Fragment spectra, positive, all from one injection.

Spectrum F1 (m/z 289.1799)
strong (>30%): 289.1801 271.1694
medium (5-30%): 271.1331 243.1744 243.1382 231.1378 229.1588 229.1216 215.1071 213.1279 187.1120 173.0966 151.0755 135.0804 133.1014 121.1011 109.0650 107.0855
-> Composition C18H25O3+; not identified further. RT 518 s.
Peak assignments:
  107.0855 = C8H11+ loss of C10H14O3
  109.0650 = C7H9O+ loss of C11H16O2
  121.1011 = C9H13+ loss of C9H12O3
  133.1014 = C10H13+ loss of C8H12O3
  135.0804 = C9H11O+ loss of C9H14O2
  151.0755 = C9H11O2+ loss of C9H14O
  173.0966 = C12H13O+ loss of C6H12O2
  187.1120 = C13H15O+ loss of C5H10O2
  213.1279 = C15H17O+ loss of C3H8O2
  215.1071 = C14H15O2+ loss of C4H10O
  229.1216 = C15H17O2+ loss of C3H8O
  229.1588 = C16H21O+ loss of C2H4O2
  231.1378 = C15H19O2+ loss of C3H6O
  243.1382 = C16H19O2+ loss of C2H6O
  243.1744 = C17H23O+ loss of CH2O2
  271.1694 = C18H23O2+ loss of H2O
  289.1801 = C18H25O3+ (precursor)

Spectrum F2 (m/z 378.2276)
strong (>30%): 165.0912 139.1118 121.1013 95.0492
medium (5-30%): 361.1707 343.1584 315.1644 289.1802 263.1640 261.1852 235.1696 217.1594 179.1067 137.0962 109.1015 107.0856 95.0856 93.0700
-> C21H32NO5+; most likely C21H28O5 as [M+NH4]+. No structure assigned. RT 518 s.
Peak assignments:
  93.0700 = C7H9+
  95.0492 = C6H7O+
  95.0856 = C7H11+
  107.0856 = C8H11+
  109.1015 = C8H13+
  121.1013 = C9H13+
  137.0962 = C9H13O+
  139.1118 = C9H15O+
  165.0912 = C10H13O2+
  179.1067 = C11H15O2+ loss of C10H17NO3
  217.1594 = C15H21O+ loss of C6H11NO4
  235.1696 = C15H23O2+ loss of C6H9NO3
  261.1852 = C17H25O2+ loss of C4H7NO3
  263.1640 = C16H23O3+ loss of C5H9NO2
  289.1802 = C18H25O3+ loss of C3H7NO2

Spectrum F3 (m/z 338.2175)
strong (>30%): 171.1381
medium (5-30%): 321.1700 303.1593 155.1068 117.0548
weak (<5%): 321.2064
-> C15H32NO7+; most likely C15H28O7 as [M+NH4]+. No structure assigned. RT 517 s.
Peak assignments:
  117.0548 = C5H9O3+
  155.1068 = C9H15O2+ loss of C6H17NO5
  171.1381 = C10H19O2+ loss of C5H13NO5

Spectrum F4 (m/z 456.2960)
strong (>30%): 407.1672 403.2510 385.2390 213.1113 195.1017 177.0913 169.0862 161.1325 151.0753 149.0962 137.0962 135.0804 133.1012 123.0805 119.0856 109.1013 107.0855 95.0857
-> C24H42NO7+; most likely C24H38O7 as [M+NH4]+. No structure assigned. RT 517 s.
Peak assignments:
  95.0857 = C7H11+
  107.0855 = C8H11+
  109.1013 = C8H13+
  119.0856 = C9H11+
  123.0805 = C8H11O+
  133.1012 = C10H13+
  135.0804 = C9H11O+
  137.0962 = C9H13O+
  149.0962 = C10H13O+
  151.0753 = C9H11O2+
  161.1325 = C12H17+
  169.0862 = C9H13O3+
  177.0913 = C11H13O2+
  195.1017 = C11H15O3+
  385.2390 = C24H33O4+ loss of H9NO3

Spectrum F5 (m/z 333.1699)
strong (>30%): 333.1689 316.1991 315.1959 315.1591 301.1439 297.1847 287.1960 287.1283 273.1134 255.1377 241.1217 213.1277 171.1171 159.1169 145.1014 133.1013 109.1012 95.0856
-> Composition C19H25O5+; not identified further. RT 519 s.
Peak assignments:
  95.0856 = C7H11+
  109.1012 = C8H13+
  133.1013 = C10H13+
  145.1014 = C11H13+ loss of C8H12O5
  159.1169 = C12H15+ loss of C7H10O5
  171.1171 = C13H15+ loss of C6H10O5
  213.1277 = C15H17O+ loss of C4H8O4
  241.1217 = C16H17O2+ loss of C3H8O3
  255.1377 = C17H19O2+ loss of C2H6O3
  273.1134 = C16H17O4+ loss of C3H8O
  287.1283 = C17H19O4+ loss of C2H6O
  301.1439 = C18H21O4+ loss of CH4O
  315.1591 = C19H23O4+ loss of H2O
  333.1689 = C19H25O5+ (precursor)

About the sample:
Source given for the study: Ocean Environmental Samples
Acquired on: Q Exactive
Sample: method: Q Exactive
Title: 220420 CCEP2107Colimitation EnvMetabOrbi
